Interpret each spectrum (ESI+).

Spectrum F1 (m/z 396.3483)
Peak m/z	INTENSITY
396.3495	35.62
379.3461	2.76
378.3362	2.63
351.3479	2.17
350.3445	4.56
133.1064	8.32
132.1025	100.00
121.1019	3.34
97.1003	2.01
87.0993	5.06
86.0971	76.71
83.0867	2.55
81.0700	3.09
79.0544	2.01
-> FA 18:1 amide of leucine, C24H45NO3, [M+H]+ (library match). Compound class: N-acyl amide. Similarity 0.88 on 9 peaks. Observed at 7.6 min.
Assigned peaks: 79.0544 C6H7+; 81.0700 C6H9+; 83.0867 C6H11+; 86.0971 C5H12N+; 121.1019 C9H13+; 132.1025 C6H14NO2+; 350.3445 C23H44NO+; 396.3495 precursor

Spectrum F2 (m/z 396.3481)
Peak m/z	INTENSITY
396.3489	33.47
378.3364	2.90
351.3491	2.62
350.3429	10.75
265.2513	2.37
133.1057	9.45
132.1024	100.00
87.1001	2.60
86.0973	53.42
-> Lipid FA 18:1 amide of leucine (C24H45NO3, [M+H]+), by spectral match. The chain is known only by its carbons and double bonds. Compound class: N-acyl amide. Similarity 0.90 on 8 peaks. Observed at 7.6 min.
Assigned peaks: 86.0973 C5H12N+; 132.1024 C6H14NO2+; 350.3429 C23H44NO+; 396.3489 precursor

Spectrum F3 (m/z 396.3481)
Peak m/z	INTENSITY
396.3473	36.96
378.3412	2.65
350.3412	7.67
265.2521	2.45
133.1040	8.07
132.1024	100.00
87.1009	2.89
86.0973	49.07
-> [M+H]+ of FA 18:1 amide of leucine, C24H45NO3; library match, given at the level the spectrum supports. Class: N-acyl amide. Observed at 7.6 min.
Assigned peaks: 86.0973 C5H12N+; 132.1024 C6H14NO2+; 396.3473 precursor

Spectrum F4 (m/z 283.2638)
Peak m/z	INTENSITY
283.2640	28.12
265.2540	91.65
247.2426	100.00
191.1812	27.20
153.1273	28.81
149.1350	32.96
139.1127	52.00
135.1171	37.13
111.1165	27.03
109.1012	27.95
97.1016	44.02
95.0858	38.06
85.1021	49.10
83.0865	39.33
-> The ion is C18H35O2+. (p = 1.00). Observed at 7.7 min.
Assigned peaks: 83.0865 C6H11+; 85.1021 C6H13+; 95.0858 C7H11+; 97.1016 C7H13+; 109.1012 C8H13+; 111.1165 C8H15+; 135.1171 C10H15+; 139.1127 C9H15O+; 153.1273 C10H17O+; 247.2426 C18H31+; 265.2540 C18H33O+; 283.2640 precursor

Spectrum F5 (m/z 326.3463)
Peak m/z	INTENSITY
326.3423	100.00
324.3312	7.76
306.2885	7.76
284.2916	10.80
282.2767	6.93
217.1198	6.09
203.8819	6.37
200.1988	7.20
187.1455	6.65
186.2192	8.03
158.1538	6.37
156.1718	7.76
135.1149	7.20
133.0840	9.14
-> No confident match or formula. Observed at 8.3 min.

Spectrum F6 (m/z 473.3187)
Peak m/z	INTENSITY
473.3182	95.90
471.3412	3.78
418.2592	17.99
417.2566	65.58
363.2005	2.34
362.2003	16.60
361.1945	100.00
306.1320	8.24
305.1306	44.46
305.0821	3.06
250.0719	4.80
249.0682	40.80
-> Likely formula C29H45O3P ([M+H]+, ion C29H46O3P+). Class: Benzene and substituted derivatives. (p = 0.94). Observed at 8.4 min.
Chance of each structure for C29H45O3P [M+H]+: CC(C)(C)c1ccc(OP(C)(=O)Oc2ccc(C(C)(C)C)cc2C(C)(C)C)c(C(C)(C)C)c1: 0.25; bis(2,4-ditert-butylphenyl) methyl phosphite, COP(Oc1ccc(C(C)(C)C)cc1C(C)(C)C)Oc1ccc(C(C)(C)C)cc1C(C)(C)C: 0.14; Cc1cc(C(C)(C)C)c(OP(O)Oc2ccc(C(C)(C)C)cc2C(C)(C)C)c(C(C)(C)C)c1: 0.11; not listed: 0.50
Assigned peaks: 249.0682 C13H14O3P+; 305.1306 C17H22O3P+; 361.1945 C21H30O3P+; 417.2566 C25H38O3P+; 473.3182 precursor

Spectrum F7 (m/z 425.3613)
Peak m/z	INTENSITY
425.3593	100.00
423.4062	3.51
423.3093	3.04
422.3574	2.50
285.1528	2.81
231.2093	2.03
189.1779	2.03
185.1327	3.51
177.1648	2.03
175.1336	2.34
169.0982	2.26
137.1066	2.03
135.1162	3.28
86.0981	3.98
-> Unknown. Observed at 8.6 min.

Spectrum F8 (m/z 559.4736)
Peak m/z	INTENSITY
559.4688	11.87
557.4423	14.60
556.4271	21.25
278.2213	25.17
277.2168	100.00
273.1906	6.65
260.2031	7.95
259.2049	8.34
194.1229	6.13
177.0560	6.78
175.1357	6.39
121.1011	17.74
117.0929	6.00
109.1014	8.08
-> The ion is C36H63O4+. (p = 0.91). Observed at 8.7 min.
Assigned peaks: 109.1014 C8H13+; 121.1011 C9H13+; 177.0560 C10H9O3+; 277.2168 C18H29O2+; 559.4688 precursor

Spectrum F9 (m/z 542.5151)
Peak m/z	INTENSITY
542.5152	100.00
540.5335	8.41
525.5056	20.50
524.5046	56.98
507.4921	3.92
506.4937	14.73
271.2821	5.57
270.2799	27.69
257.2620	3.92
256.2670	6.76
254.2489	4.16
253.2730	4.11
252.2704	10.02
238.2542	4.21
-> Likely formula C33H67NO4 ([M+H]+, ion C33H68NO4+). Class: Sphingolipids. (p = 0.96). Observed at 9.1 min.
Assigned peaks: 238.2542 C16H32N+; 252.2704 C17H34N+; 254.2489 C16H32NO+; 270.2799 C17H36NO+; 506.4937 C33H64NO2+; 524.5046 C33H66NO3+; 542.5152 precursor

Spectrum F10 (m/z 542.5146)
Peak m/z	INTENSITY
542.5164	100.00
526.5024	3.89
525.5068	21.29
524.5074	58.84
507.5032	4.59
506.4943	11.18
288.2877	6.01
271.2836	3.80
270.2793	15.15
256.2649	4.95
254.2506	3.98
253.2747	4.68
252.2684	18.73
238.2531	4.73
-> Likely formula C33H67NO4 ([M+H]+, ion C33H68NO4+). Class: Sphingolipids. (p = 0.96). Observed at 9.1 min.
Assigned peaks: 238.2531 C16H32N+; 252.2684 C17H34N+; 256.2649 C16H34NO+; 270.2793 C17H36NO+; 506.4943 C33H64NO2+; 524.5074 C33H66NO3+; 542.5164 precursor

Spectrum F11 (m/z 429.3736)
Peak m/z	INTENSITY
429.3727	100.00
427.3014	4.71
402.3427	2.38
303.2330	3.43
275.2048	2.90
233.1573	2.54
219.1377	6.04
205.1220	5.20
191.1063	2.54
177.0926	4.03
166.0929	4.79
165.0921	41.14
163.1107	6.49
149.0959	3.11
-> The ion is C29H49O2+. (p = 0.99). Observed at 9.1 min.
Assigned peaks: 149.0959 C10H13O+; 165.0921 C10H13O2+; 177.0926 C11H13O2+; 303.2330 C20H31O2+; 429.3727 precursor

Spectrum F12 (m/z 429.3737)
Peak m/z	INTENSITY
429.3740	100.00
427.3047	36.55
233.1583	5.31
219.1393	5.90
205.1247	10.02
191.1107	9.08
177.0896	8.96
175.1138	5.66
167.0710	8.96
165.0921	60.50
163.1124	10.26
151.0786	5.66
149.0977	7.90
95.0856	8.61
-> The ion is C29H49O2+. (p = 0.98). Observed at 9.1 min.
Assigned peaks: 95.0856 C7H11+; 149.0977 C10H13O+; 163.1124 C11H15O+; 165.0921 C10H13O2+; 219.1393 C14H19O2+; 429.3740 precursor

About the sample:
Species: Homo sapiens
MS platform: maXis
Study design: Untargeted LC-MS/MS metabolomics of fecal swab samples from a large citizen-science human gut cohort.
Sample metadata: extract: 90% ethanol, resuspended in 50% methanol; clinical group: healthy; material: feces
Dataset: AmericanGut3K dataset
